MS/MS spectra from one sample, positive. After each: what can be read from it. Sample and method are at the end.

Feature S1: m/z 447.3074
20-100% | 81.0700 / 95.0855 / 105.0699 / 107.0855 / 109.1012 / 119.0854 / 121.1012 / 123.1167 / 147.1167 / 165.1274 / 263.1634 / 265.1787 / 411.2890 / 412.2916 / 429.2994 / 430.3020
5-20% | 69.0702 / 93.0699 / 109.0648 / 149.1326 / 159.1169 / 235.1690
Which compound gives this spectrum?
Ion formula C27H43O5+; adduct and structure open. (p = 0.93). Observed at 4.0 min.
Peak assignments: 69.0702 = C5H9+ | 81.0700 = C6H9+ | 93.0699 = C7H9+ | 95.0855 = C7H11+ | 105.0699 = C8H9+ | 107.0855 = C8H11+ | 109.0648 = C7H9O+ | 109.1012 = C8H13+ | 119.0854 = C9H11+ | 123.1167 = C9H15+ | 147.1167 = C11H15+ | 149.1326 = C11H17+ | 159.1169 = C12H15+ | 165.1274 = C11H17O+ | 235.1690 = C15H23O2+ | 263.1634 = C16H23O3+ | 265.1787 = C16H25O3+ | 411.2890 = C27H39O3+ | 429.2994 = C27H41O4+

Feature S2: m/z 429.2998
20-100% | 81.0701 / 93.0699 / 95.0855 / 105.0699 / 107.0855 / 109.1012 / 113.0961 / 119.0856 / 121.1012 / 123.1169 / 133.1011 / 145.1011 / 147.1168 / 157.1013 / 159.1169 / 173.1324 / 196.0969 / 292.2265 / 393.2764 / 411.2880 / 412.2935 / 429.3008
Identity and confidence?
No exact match. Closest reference: Gitoxigenin, CC12CCC(O)CC1CCC1C2CCC2(C)C(C3=CC(=O)OC3)C(O)CC12O ([M+H-H2O]+ 373.2373), shifted by +56.0626 (+C4H8). 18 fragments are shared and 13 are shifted. That gives C27H41O4+. The scaffold is a hypothesis. Possibly an in-source product of S1. Observed at 4.0 min.
Peak assignments: 81.0701 = C6H9+ | 93.0699 = C7H9+ | 95.0855 = C7H11+ | 105.0699 = C8H9+ | 107.0855 = C8H11+ | 109.1012 = C8H13+ | 119.0856 = C9H11+ | 123.1169 = C9H15+ | 133.1011 = C10H13+ | 145.1011 = C11H13+ | 147.1168 = C11H15+ | 157.1013 = C12H13+ | 159.1169 = C12H15+ | 173.1324 = C13H17+ | 393.2764 = C27H37O2+ | 411.2880 = C27H39O3+ | 429.3008 = C27H41O4+ precursor

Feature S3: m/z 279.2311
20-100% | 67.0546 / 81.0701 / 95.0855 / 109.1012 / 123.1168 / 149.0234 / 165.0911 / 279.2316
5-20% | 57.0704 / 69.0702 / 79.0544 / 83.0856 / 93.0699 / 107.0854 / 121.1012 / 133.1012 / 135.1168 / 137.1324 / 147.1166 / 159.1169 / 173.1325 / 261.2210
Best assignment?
Ion formula C18H31O2+; adduct and structure open. Class: Fatty Acyls. (p = 1.00). Observed at 4.0 min.
Peak assignments: 57.0704 = C4H9+ | 67.0546 = C5H7+ | 69.0702 = C5H9+ | 79.0544 = C6H7+ | 81.0701 = C6H9+ | 83.0856 = C6H11+ | 93.0699 = C7H9+ | 95.0855 = C7H11+ | 107.0854 = C8H11+ | 109.1012 = C8H13+ | 123.1168 = C9H15+ | 133.1012 = C10H13+ | 135.1168 = C10H15+ | 137.1324 = C10H17+ | 147.1166 = C11H15+ | 165.0911 = C10H13O2+ | 261.2210 = C18H29O+ | 279.2316 = C18H31O2+ precursor

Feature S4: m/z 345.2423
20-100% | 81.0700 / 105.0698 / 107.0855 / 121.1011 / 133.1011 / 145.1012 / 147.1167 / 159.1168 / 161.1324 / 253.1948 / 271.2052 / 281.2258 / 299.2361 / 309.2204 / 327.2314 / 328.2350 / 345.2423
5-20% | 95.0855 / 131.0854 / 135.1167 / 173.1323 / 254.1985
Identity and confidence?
Ion formula C22H33O3+; adduct and structure open. (p = 1.00). Observed at 4.1 min.
Peak assignments: 81.0700 = C6H9+ | 95.0855 = C7H11+ | 105.0698 = C8H9+ | 107.0855 = C8H11+ | 131.0854 = C10H11+ | 133.1011 = C10H13+ | 135.1167 = C10H15+ | 145.1012 = C11H13+ | 147.1167 = C11H15+ | 159.1168 = C12H15+ | 161.1324 = C12H17+ | 173.1323 = C13H17+ | 253.1948 = C19H25+ | 271.2052 = C19H27O+ | 281.2258 = C21H29+ | 299.2361 = C21H31O+ | 309.2204 = C22H29O+ | 327.2314 = C22H31O2+ | 345.2423 = C22H33O3+ precursor

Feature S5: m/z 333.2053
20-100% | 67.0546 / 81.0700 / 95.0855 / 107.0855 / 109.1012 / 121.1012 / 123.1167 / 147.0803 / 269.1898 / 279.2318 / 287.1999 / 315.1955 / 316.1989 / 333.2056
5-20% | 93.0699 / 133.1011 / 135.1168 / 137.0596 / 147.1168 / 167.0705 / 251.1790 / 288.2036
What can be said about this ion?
Likely formula C20H28O4 ([M+H]+, ion C20H29O4+). (p = 0.97). Observed at 4.1 min.
Peak assignments: 67.0546 = C5H7+ | 81.0700 = C6H9+ | 93.0699 = C7H9+ | 95.0855 = C7H11+ | 107.0855 = C8H11+ | 109.1012 = C8H13+ | 123.1167 = C9H15+ | 133.1011 = C10H13+ | 135.1168 = C10H15+ | 137.0596 = C8H9O2+ | 147.0803 = C10H11O+ | 147.1168 = C11H15+ | 167.0705 = C9H11O3+ | 251.1790 = C19H23+ | 269.1898 = C19H25O+ | 287.1999 = C19H27O2+ | 315.1955 = C20H27O3+ | 333.2056 = C20H29O4+ precursor
Candidates for C20H28O4 [M+H]+, with the chance of each: C=C1C(=O)C23CCC4C(C)(C(=O)O)CCCC4(C)C2CCC1(O)C3 0.12 | CC(C)(O)c1ccc2c(c1)C(O)CC1C(C)(C(=O)O)CCCC21C 0.08 | 9-Hydroxy-15-oxokaur-16-en-19-oic acid, C=C1C(=O)C23CCC4C(C)(C(=O)O)CCCC4(C)C2(O)CCC1C3 0.07 | C=C1C(=O)C23CCC4C(C)(C(=O)O)CCCC4(C)C2C(O)CC1C3 0.04 | CC1(C(=O)O)CCCC2(C)C3CCC4(O)CC3(C=C4C=O)CCC12 0.03 | something else 0.66

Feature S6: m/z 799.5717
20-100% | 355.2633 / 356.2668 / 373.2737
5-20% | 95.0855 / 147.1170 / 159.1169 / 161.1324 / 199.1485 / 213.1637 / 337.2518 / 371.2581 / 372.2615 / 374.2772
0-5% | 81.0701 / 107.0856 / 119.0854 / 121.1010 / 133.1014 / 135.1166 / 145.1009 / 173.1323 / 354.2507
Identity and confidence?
Ion formula C48H79O9+; adduct and structure open. This ion alone may not settle the call. (p = 0.96). Observed at 4.1 min.
Peak assignments: 81.0701 = C6H9+ | 95.0855 = C7H11+ | 107.0856 = C8H11+ | 119.0854 = C9H11+ | 133.1014 = C10H13+ | 135.1166 = C10H15+ | 145.1009 = C11H13+ | 147.1170 = C11H15+ | 159.1169 = C12H15+ | 161.1324 = C12H17+ | 173.1323 = C13H17+ | 199.1485 = C15H19+ | 213.1637 = C16H21+ | 337.2518 = C24H33O+ | 355.2633 = C24H35O2+ | 371.2581 = C24H35O3+ | 373.2737 = C24H37O3+

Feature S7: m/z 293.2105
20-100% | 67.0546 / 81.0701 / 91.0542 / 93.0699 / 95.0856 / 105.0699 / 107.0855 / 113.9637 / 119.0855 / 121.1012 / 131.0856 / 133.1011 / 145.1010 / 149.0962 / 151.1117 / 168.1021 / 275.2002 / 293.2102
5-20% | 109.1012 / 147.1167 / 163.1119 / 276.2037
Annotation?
Ion formula C18H29O3+; adduct and structure open. Class: Fatty Acyls. (p = 0.99). Observed at 4.1 min.
Peak assignments: 67.0546 = C5H7+ | 81.0701 = C6H9+ | 91.0542 = C7H7+ | 93.0699 = C7H9+ | 95.0856 = C7H11+ | 105.0699 = C8H9+ | 107.0855 = C8H11+ | 109.1012 = C8H13+ | 119.0855 = C9H11+ | 131.0856 = C10H11+ | 133.1011 = C10H13+ | 145.1010 = C11H13+ | 147.1167 = C11H15+ | 149.0962 = C10H13O+ | 151.1117 = C10H15O+ | 163.1119 = C11H15O+ | 275.2002 = C18H27O2+ | 293.2102 = C18H29O3+ precursor
Candidates for C18H28O3 [M+H]+, with the chance of each: FA 18:4+1O, CCC=CCC1C(=O)C=CC1CCCCCCCC(=O)O 0.10 | something else 0.90

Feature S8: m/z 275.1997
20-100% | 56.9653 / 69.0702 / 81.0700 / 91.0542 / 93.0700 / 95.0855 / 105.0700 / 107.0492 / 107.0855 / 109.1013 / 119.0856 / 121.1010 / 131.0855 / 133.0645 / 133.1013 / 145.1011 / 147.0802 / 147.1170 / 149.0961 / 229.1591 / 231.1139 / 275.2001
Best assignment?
Ion formula C18H27O2+; adduct and structure open. (p = 1.00). Observed at 4.2 min.
Peak assignments: 69.0702 = C5H9+ | 81.0700 = C6H9+ | 91.0542 = C7H7+ | 93.0700 = C7H9+ | 95.0855 = C7H11+ | 105.0700 = C8H9+ | 107.0492 = C7H7O+ | 107.0855 = C8H11+ | 109.1013 = C8H13+ | 119.0856 = C9H11+ | 131.0855 = C10H11+ | 133.0645 = C9H9O+ | 133.1013 = C10H13+ | 145.1011 = C11H13+ | 147.0802 = C10H11O+ | 147.1170 = C11H15+ | 149.0961 = C10H13O+ | 229.1591 = C16H21O+ | 275.2001 = C18H27O2+ precursor

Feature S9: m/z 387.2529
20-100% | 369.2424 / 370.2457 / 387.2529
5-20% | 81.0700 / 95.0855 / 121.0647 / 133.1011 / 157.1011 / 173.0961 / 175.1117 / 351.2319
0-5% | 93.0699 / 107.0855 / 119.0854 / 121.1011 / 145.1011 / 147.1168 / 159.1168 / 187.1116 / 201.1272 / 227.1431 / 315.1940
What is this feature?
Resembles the [M+H-2H2O]+ spectrum of Cygnocholic acid (CC(CCC(=O)O)C1CC(O)C2C3C(O)CC4CC(O)CCC4(C)C3CCC12C, m/z 373.2737); the precursor differs by +O -H2. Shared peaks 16, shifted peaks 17. Ion formula C24H35O4+. The formula is firmer than the structure. Observed at 4.2 min.
Peak assignments: 95.0855 = C7H11+ | 107.0855 = C8H11+ | 119.0854 = C9H11+ | 121.0647 = C8H9O+ | 133.1011 = C10H13+ | 145.1011 = C11H13+ | 147.1168 = C11H15+ | 157.1011 = C12H13+ | 159.1168 = C12H15+ | 173.0961 = C12H13O+ | 175.1117 = C12H15O+ | 187.1116 = C13H15O+ | 201.1272 = C14H17O+ | 227.1431 = C16H19O+ | 315.1940 = C20H27O3+ | 351.2319 = C24H31O2+ | 369.2424 = C24H33O3+ | 387.2529 = C24H35O4+ precursor

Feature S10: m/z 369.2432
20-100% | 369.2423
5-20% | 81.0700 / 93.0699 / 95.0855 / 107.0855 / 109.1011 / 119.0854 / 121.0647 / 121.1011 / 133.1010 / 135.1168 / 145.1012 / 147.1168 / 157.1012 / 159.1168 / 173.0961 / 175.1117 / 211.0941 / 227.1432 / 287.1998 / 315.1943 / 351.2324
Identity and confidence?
Ion formula C24H33O3+; adduct and structure open. Class: Steroids and steroid derivatives. (p = 1.00). Observed at 4.2 min.
Peak assignments: 81.0700 = C6H9+ | 93.0699 = C7H9+ | 95.0855 = C7H11+ | 107.0855 = C8H11+ | 109.1011 = C8H13+ | 119.0854 = C9H11+ | 121.0647 = C8H9O+ | 133.1010 = C10H13+ | 135.1168 = C10H15+ | 145.1012 = C11H13+ | 147.1168 = C11H15+ | 157.1012 = C12H13+ | 159.1168 = C12H15+ | 173.0961 = C12H13O+ | 175.1117 = C12H15O+ | 227.1432 = C16H19O+ | 287.1998 = C19H27O2+ | 315.1943 = C20H27O3+ | 351.2324 = C24H31O2+ | 369.2423 = C24H33O3+ precursor

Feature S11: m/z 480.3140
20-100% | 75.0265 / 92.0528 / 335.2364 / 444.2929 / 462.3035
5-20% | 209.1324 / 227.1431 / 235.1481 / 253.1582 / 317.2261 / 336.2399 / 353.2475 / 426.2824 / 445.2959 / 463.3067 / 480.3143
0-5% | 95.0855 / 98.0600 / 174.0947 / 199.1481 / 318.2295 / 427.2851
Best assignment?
Likely formula C27H45NO4S ([M+H]+, ion C27H46NO4S+). Class: Steroids and steroid derivatives. (p = 0.92). Observed at 4.2 min.
Peak assignments: 75.0265 = C3H7S+ | 92.0528 = C3H10NS+ | 174.0947 = C8H16NOS+ | 209.1324 = C16H17+ | 227.1431 = C16H19O+ | 235.1481 = C18H19+ | 253.1582 = C18H21O+ | 317.2261 = C24H29+ | 335.2364 = C24H31O+ | 353.2475 = C24H33O2+ | 426.2824 = C27H40NOS+ | 444.2929 = C27H42NO2S+ | 462.3035 = C27H44NO3S+ | 480.3143 = C27H46NO4S+ precursor
Candidates for C27H45NO4S [M+H]+, with the chance of each: CSCCNC(=O)CCC(C)C1CCC2C3C(O)CC4CC(O)CCC4(C)C3CC(=O)C12C (in silico) 0.14 | something else 0.86

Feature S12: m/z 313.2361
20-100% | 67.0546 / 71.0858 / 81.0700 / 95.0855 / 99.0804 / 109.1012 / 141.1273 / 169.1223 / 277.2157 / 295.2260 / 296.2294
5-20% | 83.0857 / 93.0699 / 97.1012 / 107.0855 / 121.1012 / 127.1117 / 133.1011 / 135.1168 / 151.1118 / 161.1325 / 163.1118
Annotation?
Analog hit: FA 18:2;O | [M+H]+ | delta +15.9949 | +O. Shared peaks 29, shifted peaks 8. So [M+H]+ of C18H32O4. Reads as an extra oxygen (hydroxylated or oxidized form). The link is tentative. Observed at 4.2 min.
Peak assignments: 67.0546 = C5H7+ | 71.0858 = C5H11+ | 81.0700 = C6H9+ | 83.0857 = C6H11+ | 93.0699 = C7H9+ | 95.0855 = C7H11+ | 97.1012 = C7H13+ | 99.0804 = C6H11O+ | 107.0855 = C8H11+ | 109.1012 = C8H13+ | 127.1117 = C8H15O+ | 133.1011 = C10H13+ | 135.1168 = C10H15+ | 151.1118 = C10H15O+ | 161.1325 = C12H17+ | 163.1118 = C11H15O+ | 169.1223 = C10H17O2+ | 277.2157 = C18H29O2+ | 295.2260 = C18H31O3+

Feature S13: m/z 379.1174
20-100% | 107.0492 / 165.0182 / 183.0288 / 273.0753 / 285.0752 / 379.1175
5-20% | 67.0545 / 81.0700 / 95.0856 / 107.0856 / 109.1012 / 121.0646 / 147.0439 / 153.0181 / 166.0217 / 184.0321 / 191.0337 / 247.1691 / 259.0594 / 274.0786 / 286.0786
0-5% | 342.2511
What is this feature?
Likely formula C22H18O6 ([M+H]+, ion C22H19O6+). Class: Diarylheptanoids. (p = 0.97). Observed at 4.2 min.
Peak assignments: 67.0545 = C5H7+ | 81.0700 = C6H9+ | 95.0856 = C7H11+ | 107.0492 = C7H7O+ | 107.0856 = C8H11+ | 121.0646 = C8H9O+ | 147.0439 = C9H7O2+ | 153.0181 = C7H5O4+ | 165.0182 = C8H5O4+ | 183.0288 = C8H7O5+ | 191.0337 = C10H7O4+ | 259.0594 = C14H11O5+ | 273.0753 = C15H13O5+ | 285.0752 = C16H13O5+ | 379.1175 = C22H19O6+ precursor
Candidates for C22H18O6 [M+H]+, with the chance of each: Phelligrin A, O=C1CC(c2ccc(O)cc2)Oc2cc(O)c(Cc3ccccc3O)c(O)c21 0.13 | O=C1CC(c2ccc(O)cc2)Oc2c(Cc3ccccc3O)c(O)cc(O)c21 (in silico) 0.04 | something else 0.83

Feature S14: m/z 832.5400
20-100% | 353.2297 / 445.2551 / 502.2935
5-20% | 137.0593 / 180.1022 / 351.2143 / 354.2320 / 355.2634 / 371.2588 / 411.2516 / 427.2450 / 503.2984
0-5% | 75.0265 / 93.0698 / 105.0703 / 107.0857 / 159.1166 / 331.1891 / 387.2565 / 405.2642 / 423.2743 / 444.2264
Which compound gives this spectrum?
Unassigned. Observed at 4.2 min.

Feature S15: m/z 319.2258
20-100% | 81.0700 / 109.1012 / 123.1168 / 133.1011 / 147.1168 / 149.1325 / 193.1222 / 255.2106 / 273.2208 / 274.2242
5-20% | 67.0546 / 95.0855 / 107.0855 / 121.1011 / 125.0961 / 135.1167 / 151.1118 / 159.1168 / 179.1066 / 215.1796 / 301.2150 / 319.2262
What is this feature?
Ion formula C20H31O3+; adduct and structure open. Class: Prenol lipids. (p = 1.00). Observed at 4.2 min.
Peak assignments: 67.0546 = C5H7+ | 81.0700 = C6H9+ | 95.0855 = C7H11+ | 107.0855 = C8H11+ | 109.1012 = C8H13+ | 123.1168 = C9H15+ | 125.0961 = C8H13O+ | 133.1011 = C10H13+ | 135.1167 = C10H15+ | 147.1168 = C11H15+ | 149.1325 = C11H17+ | 151.1118 = C10H15O+ | 159.1168 = C12H15+ | 179.1066 = C11H15O2+ | 193.1222 = C12H17O2+ | 215.1796 = C16H23+ | 255.2106 = C19H27+ | 273.2208 = C19H29O+ | 301.2150 = C20H29O2+ | 319.2262 = C20H31O3+ precursor

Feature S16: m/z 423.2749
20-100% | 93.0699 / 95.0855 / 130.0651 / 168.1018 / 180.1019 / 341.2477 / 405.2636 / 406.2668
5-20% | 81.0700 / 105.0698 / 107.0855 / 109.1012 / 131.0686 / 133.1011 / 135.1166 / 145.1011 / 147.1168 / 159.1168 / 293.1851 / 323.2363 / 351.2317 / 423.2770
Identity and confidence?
Ion formula C24H39O6+; adduct and structure open. This ion alone may not settle the call. (p = 0.92). Observed at 4.2 min.
Peak assignments: 81.0700 = C6H9+ | 93.0699 = C7H9+ | 95.0855 = C7H11+ | 105.0698 = C8H9+ | 107.0855 = C8H11+ | 109.1012 = C8H13+ | 133.1011 = C10H13+ | 135.1166 = C10H15+ | 145.1011 = C11H13+ | 147.1168 = C11H15+ | 159.1168 = C12H15+ | 323.2363 = C23H31O+ | 341.2477 = C23H33O2+ | 351.2317 = C24H31O2+ | 405.2636 = C24H37O5+ | 423.2770 = C24H39O6+ precursor

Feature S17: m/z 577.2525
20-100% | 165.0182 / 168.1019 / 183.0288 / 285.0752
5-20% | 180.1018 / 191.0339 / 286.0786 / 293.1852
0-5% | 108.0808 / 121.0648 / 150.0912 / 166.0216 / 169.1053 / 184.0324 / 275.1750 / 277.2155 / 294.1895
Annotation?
No annotation. Observed at 4.3 min.

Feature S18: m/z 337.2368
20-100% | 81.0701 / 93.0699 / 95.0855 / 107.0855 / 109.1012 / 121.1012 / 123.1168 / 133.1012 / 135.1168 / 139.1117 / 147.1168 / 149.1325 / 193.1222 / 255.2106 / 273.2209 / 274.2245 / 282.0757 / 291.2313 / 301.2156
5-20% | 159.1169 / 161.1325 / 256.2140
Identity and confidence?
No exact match. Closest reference: 1-Naphthalenepentanoic acid, decahydro-5-(methoxycarbonyl)-beta,5,8a-trimethyl-2-methylene-, C=C1CCC2C(C)(C(=O)OC)CCCC2(C)C1CCC(C)CC(=O)O ([M+H]+ 351.2530), shifted by -14.0157 (-CH2). 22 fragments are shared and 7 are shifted. Likely C20H32O4, observed as [M+H]+. Treat the relationship as a lead only. Observed at 4.3 min.
Peak assignments: 81.0701 = C6H9+ | 93.0699 = C7H9+ | 95.0855 = C7H11+ | 107.0855 = C8H11+ | 109.1012 = C8H13+ | 123.1168 = C9H15+ | 133.1012 = C10H13+ | 135.1168 = C10H15+ | 139.1117 = C9H15O+ | 147.1168 = C11H15+ | 149.1325 = C11H17+ | 159.1169 = C12H15+ | 161.1325 = C12H17+ | 193.1222 = C12H17O2+ | 255.2106 = C19H27+ | 273.2209 = C19H29O+ | 291.2313 = C19H31O2+ | 301.2156 = C20H29O2+

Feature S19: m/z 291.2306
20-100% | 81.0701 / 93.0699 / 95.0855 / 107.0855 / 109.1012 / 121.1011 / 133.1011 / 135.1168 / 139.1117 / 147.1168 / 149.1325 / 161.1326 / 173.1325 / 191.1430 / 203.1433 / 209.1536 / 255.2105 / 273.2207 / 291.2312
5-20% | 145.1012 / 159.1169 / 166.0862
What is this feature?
Ion formula C19H31O2+; adduct and structure open. (p = 1.00). Observed at 4.3 min.
Peak assignments: 81.0701 = C6H9+ | 93.0699 = C7H9+ | 95.0855 = C7H11+ | 107.0855 = C8H11+ | 109.1012 = C8H13+ | 133.1011 = C10H13+ | 135.1168 = C10H15+ | 139.1117 = C9H15O+ | 145.1012 = C11H13+ | 147.1168 = C11H15+ | 149.1325 = C11H17+ | 159.1169 = C12H15+ | 161.1326 = C12H17+ | 173.1325 = C13H17+ | 191.1430 = C13H19O+ | 203.1433 = C14H19O+ | 209.1536 = C13H21O2+ | 255.2105 = C19H27+ | 273.2207 = C19H29O+ | 291.2312 = C19H31O2+ precursor

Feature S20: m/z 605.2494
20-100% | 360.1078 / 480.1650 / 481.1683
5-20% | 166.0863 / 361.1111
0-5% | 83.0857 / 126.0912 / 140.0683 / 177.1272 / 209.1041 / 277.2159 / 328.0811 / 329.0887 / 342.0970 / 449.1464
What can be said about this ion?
Not annotated. Observed at 4.3 min.

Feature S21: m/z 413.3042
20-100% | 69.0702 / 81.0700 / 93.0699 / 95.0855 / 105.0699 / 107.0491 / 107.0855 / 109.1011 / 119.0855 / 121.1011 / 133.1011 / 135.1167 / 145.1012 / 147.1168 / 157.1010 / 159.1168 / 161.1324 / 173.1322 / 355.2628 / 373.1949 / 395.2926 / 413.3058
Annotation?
Ion formula C27H41O3+; adduct and structure open. Class: Steroids and steroid derivatives. (p = 1.00). Observed at 4.3 min.
Peak assignments: 69.0702 = C5H9+ | 81.0700 = C6H9+ | 93.0699 = C7H9+ | 95.0855 = C7H11+ | 105.0699 = C8H9+ | 107.0491 = C7H7O+ | 107.0855 = C8H11+ | 109.1011 = C8H13+ | 119.0855 = C9H11+ | 133.1011 = C10H13+ | 135.1167 = C10H15+ | 145.1012 = C11H13+ | 147.1168 = C11H15+ | 157.1010 = C12H13+ | 159.1168 = C12H15+ | 161.1324 = C12H17+ | 173.1322 = C13H17+ | 355.2628 = C24H35O2+ | 395.2926 = C27H39O2+ | 413.3058 = C27H41O3+ precursor

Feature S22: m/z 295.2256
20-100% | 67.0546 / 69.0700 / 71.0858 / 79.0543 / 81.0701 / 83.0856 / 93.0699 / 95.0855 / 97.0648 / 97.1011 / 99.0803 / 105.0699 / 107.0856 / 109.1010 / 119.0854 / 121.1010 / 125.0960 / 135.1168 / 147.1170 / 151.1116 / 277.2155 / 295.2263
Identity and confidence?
Ion formula C18H31O3+; adduct and structure open. (p = 1.00). Observed at 4.3 min.
Peak assignments: 67.0546 = C5H7+ | 69.0700 = C5H9+ | 71.0858 = C5H11+ | 79.0543 = C6H7+ | 81.0701 = C6H9+ | 83.0856 = C6H11+ | 93.0699 = C7H9+ | 95.0855 = C7H11+ | 97.0648 = C6H9O+ | 97.1011 = C7H13+ | 99.0803 = C6H11O+ | 105.0699 = C8H9+ | 107.0856 = C8H11+ | 109.1010 = C8H13+ | 119.0854 = C9H11+ | 125.0960 = C8H13O+ | 135.1168 = C10H15+ | 147.1170 = C11H15+ | 151.1116 = C10H15O+ | 277.2155 = C18H29O2+ | 295.2263 = C18H31O3+ precursor

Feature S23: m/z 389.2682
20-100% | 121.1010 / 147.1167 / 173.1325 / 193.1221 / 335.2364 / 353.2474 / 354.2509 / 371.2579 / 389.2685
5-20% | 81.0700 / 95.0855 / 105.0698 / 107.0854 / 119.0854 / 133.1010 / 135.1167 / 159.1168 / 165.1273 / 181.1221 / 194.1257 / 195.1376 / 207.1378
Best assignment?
Level 3: related to the [M+H-H2O]+ ion of ChenoDeoxyCholic acid, CC(CCC(=O)O)C1CCC2C3C(O)CC4CC(O)CCC4(C)C3CCC12C, with +O -H2 (+13.9793 Da). (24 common, 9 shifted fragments) That gives C24H37O4+. The formula is firmer than the structure. Observed at 4.3 min.
Peak assignments: 81.0700 = C6H9+ | 95.0855 = C7H11+ | 105.0698 = C8H9+ | 107.0854 = C8H11+ | 119.0854 = C9H11+ | 133.1010 = C10H13+ | 135.1167 = C10H15+ | 147.1167 = C11H15+ | 159.1168 = C12H15+ | 165.1273 = C11H17O+ | 173.1325 = C13H17+ | 181.1221 = C11H17O2+ | 193.1221 = C12H17O2+ | 195.1376 = C12H19O2+ | 207.1378 = C13H19O2+ | 335.2364 = C24H31O+ | 353.2474 = C24H33O2+ | 371.2579 = C24H35O3+ | 389.2685 = C24H37O4+ precursor

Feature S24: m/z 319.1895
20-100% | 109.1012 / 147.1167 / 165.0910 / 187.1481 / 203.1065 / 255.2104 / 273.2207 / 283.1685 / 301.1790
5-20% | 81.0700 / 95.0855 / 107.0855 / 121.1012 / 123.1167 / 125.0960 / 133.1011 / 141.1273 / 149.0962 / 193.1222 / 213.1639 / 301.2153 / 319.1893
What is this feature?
Ion formula C19H27O4+; adduct and structure open. (p = 0.97). Observed at 4.3 min.
Peak assignments: 81.0700 = C6H9+ | 95.0855 = C7H11+ | 107.0855 = C8H11+ | 109.1012 = C8H13+ | 123.1167 = C9H15+ | 125.0960 = C8H13O+ | 133.1011 = C10H13+ | 141.1273 = C9H17O+ | 147.1167 = C11H15+ | 149.0962 = C10H13O+ | 165.0910 = C10H13O2+ | 187.1481 = C14H19+ | 193.1222 = C12H17O2+ | 203.1065 = C13H15O2+ | 213.1639 = C16H21+ | 283.1685 = C19H23O2+ | 301.1790 = C19H25O3+ | 319.1893 = C19H27O4+ precursor

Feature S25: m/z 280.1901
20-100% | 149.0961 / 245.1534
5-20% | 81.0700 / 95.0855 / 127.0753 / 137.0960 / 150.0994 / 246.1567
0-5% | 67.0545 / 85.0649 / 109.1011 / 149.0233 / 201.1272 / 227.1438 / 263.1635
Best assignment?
Likely formula C16H22O3 ([M+NH4]+, ion C16H26NO3+). (p = 0.99). Observed at 4.4 min.
Peak assignments: 81.0700 = C6H9+ | 95.0855 = C7H11+ | 127.0753 = C7H11O2+ | 137.0960 = C9H13O+ | 149.0961 = C10H13O+ | 245.1534 = C16H21O2+ | 263.1635 = C16H23O3+
Candidates for C16H22O3 [M+NH4]+, with the chance of each: CC(=CCc1c(O)cc(C)c(C)c1C)CCC(=O)O 0.09 | Cc1cc(C)c2c(c1C)OC(C)(CCC(=O)O)CC2 (in silico) 0.07 | something else 0.84

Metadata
Organism or sample type: Rattus norvegicus
Mass spectrometer: Q Exactive
Study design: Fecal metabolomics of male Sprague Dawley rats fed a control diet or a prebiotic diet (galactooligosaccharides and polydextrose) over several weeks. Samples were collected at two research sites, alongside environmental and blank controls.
Material: feces
Title: ONR RatStudy
Keywords: Sleep Deprivation
MassIVE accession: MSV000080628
